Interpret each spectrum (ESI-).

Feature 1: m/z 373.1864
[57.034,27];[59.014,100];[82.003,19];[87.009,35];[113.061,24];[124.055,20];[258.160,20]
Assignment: Ion formula C18H29O8-; adduct and structure open. Estimated probability 0.98. It comes off at 17.4 min. Collision energy 30.
Peak assignments: m/z 57.034 C3H5O-; m/z 59.014 C2H3O2-; m/z 87.009 C3H3O3-; m/z 113.061 C6H9O2-

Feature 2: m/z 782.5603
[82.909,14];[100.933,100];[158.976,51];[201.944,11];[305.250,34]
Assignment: No confident match or formula. It comes off at 17.4 min. Collision energy 30.

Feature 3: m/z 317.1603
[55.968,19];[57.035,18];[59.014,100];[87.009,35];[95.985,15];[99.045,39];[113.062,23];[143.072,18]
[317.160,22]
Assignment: Ion formula C15H25O7-; adduct and structure open. Estimated probability 0.92. It comes off at 17.3 min. Collision energy 30.
Peak assignments: m/z 57.035 C3H5O-; m/z 59.014 C2H3O2-; m/z 87.009 C3H3O3-; m/z 95.985 C4O3-•; m/z 99.045 C5H7O2-; m/z 113.062 C6H9O2-; m/z 143.072 C7H11O3- loss of C8H14O4; m/z 317.160 precursor

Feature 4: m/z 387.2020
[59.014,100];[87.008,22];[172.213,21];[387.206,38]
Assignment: Ion formula C19H31O8-; adduct and structure open. Estimated probability 0.98. It comes off at 17.4 min. Collision energy 30.
Peak assignments: m/z 59.014 C2H3O2-; m/z 87.008 C3H3O3-; m/z 387.206 precursor

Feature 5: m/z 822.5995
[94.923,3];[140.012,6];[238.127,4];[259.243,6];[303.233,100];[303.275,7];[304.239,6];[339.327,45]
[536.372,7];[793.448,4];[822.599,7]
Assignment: PE 20:4_22:0, C47H86NO8P, [M-H]-; phosphatidylethanolamine by its class-specific fragments. It comes off at 17.3 min. Collision energy 30.
Peak assignments: m/z 140.012 C2H7NO4P-; m/z 259.243 C19H31-; m/z 303.233 C20H31O2-; m/z 339.327 C22H43O2-; m/z 536.372 C27H55NO7P-; m/z 822.599 precursor

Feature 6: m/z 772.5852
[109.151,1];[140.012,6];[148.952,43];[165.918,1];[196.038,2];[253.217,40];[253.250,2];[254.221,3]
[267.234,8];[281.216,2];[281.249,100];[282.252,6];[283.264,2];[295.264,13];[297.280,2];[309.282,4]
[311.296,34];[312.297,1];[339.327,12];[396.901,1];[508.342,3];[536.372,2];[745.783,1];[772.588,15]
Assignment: Fragments are those of a phosphatidylethanolamine. Mass fits PE 38:1, C43H84NO8P, as [M-H]-. It comes off at 17.3 min. Collision energy 30.
Peak assignments: m/z 140.012 C2H7NO4P-; m/z 148.952 C2NO5P-•; m/z 253.217 C16H29O2-; m/z 267.234 C17H31O2-; m/z 281.249 C18H33O2-; m/z 295.264 C19H35O2-; m/z 311.296 C20H39O2-; m/z 339.327 C22H43O2-; m/z 772.588 precursor

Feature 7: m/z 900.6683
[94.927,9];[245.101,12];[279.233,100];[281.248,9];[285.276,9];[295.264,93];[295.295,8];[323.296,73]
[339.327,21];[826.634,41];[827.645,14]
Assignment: PC 19:1_21:1, C48H92NO8P, [M+CH3COO]-; phosphatidylcholine by its class-specific fragments. It comes off at 17.3 min. Collision energy 30.
Peak assignments: m/z 279.233 C18H31O2-; m/z 281.248 C18H33O2-; m/z 295.264 C19H35O2-; m/z 323.296 C21H39O2-; m/z 339.327 C22H43O2-; m/z 826.634 C47H89NO8P- loss of C3H6O2

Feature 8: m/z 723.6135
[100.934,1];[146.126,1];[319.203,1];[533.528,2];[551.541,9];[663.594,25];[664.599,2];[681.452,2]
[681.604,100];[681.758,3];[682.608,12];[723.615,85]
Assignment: Ion formula C44H83O7-; adduct and structure open. Estimated probability 0.99. It comes off at 17.3 min. Collision energy 30.
Peak assignments: m/z 551.541 C36H71O3- loss of C8H12O4; m/z 663.594 C42H79O5- loss of C2H4O2; m/z 681.604 C42H81O6- loss of C2H2O; m/z 723.615 precursor

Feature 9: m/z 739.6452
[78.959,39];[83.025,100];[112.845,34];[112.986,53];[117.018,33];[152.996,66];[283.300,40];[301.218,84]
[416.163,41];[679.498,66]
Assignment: No annotation. It comes off at 17.3 min. Collision energy 30.

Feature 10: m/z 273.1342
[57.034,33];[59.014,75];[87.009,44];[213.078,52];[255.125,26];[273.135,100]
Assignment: Ion formula C13H21O6-; adduct and structure open. Estimated probability 0.99. It comes off at 17.4 min. Collision energy 30.
Peak assignments: m/z 57.034 C3H5O-; m/z 59.014 C2H3O2-; m/z 87.009 C3H3O3- loss of C10H18O3; m/z 213.078 C10H13O5- loss of C3H8O; m/z 255.125 C13H19O5- loss of H2O; m/z 273.135 precursor

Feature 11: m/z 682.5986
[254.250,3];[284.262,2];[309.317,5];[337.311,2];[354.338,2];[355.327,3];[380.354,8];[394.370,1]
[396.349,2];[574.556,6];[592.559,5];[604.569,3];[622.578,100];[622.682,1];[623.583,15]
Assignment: Ion formula C41H80NO6-; adduct and structure open. Estimated probability 1.00. It comes off at 17.4 min. Collision energy 30.
Peak assignments: m/z 309.317 C21H41O-; m/z 380.354 C24H46NO2-; m/z 574.556 C38H72NO2- loss of C3H8O4; m/z 622.578 C39H76NO4- loss of C2H4O2

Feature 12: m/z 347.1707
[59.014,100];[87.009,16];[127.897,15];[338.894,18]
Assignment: Ion formula C16H27O8-; adduct and structure open. Estimated probability 0.95. It comes off at 17.4 min. Collision energy 30.
Peak assignments: m/z 59.014 C2H3O2-; m/z 87.009 C3H3O3-

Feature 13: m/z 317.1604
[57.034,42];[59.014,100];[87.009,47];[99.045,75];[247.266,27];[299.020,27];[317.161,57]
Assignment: Ion formula C15H25O7-; adduct and structure open. Estimated probability 0.94. It comes off at 17.4 min. Collision energy 30.
Peak assignments: m/z 57.034 C3H5O-; m/z 59.014 C2H3O2-; m/z 87.009 C3H3O3-; m/z 99.045 C5H7O2-; m/z 317.161 precursor

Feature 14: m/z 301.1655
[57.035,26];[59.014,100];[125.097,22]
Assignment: Ion formula C15H25O6-; adduct and structure open. Estimated probability 0.99. It comes off at 17.4 min. Collision energy 30.
Peak assignments: m/z 57.035 C3H5O-; m/z 59.014 C2H3O2-; m/z 125.097 C8H13O- loss of C7H12O5

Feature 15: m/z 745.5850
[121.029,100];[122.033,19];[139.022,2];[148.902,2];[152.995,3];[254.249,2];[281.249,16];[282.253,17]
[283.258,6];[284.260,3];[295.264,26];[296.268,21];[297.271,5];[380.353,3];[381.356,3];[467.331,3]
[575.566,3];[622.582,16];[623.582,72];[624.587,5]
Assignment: Unknown. It comes off at 17.3 min. Collision energy 30.

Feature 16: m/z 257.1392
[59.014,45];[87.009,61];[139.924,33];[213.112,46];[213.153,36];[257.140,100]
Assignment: Ion formula C13H21O5-; adduct and structure open. Estimated probability 0.97. It comes off at 17.3 min. Collision energy 30.
Peak assignments: m/z 59.014 C2H3O2- loss of C11H18O3; m/z 87.009 C3H3O3- loss of C10H18O2; m/z 213.112 C11H17O4- loss of C2H4O; m/z 257.140 precursor

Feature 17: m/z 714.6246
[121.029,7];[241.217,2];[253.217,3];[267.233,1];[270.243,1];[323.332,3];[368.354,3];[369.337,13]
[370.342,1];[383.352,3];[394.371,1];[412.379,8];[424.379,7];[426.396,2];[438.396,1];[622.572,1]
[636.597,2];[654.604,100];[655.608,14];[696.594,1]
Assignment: Ion C42H84NO7-, likely [M+CH3COO]- of C40H81NO5; structure open. Class: Sphingolipids. Estimated probability 0.99. It comes off at 17.4 min. Collision energy 30.
Peak assignments: m/z 121.029 C7H5O2-; m/z 369.337 C23H45O3-; m/z 412.379 C25H50NO3-; m/z 424.379 C26H50NO3-; m/z 654.604 C40H80NO5- loss of C2H4O2

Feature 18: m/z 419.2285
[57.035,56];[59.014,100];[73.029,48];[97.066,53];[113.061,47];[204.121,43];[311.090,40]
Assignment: Ion formula C20H35O9-; adduct and structure open. Estimated probability 0.94. It comes off at 17.4 min. Collision energy 30.
Peak assignments: m/z 57.035 C3H5O-; m/z 59.014 C2H3O2-; m/z 73.029 C3H5O2-; m/z 97.066 C6H9O-; m/z 113.061 C6H9O2-

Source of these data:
Organism: Caenorhabditis elegans
Acquired on: Thermo Orbitrap ID-X Tribrid
Preparation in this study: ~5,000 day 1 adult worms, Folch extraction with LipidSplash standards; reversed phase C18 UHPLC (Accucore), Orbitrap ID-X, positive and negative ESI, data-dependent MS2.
Sample: method: negative mode lipidomics, C18; time: day 1 adult; medium: NGM plates with OP50, 51 mM NaCl; genotype: wild type; material: whole worms (day 1 adults)
Dataset: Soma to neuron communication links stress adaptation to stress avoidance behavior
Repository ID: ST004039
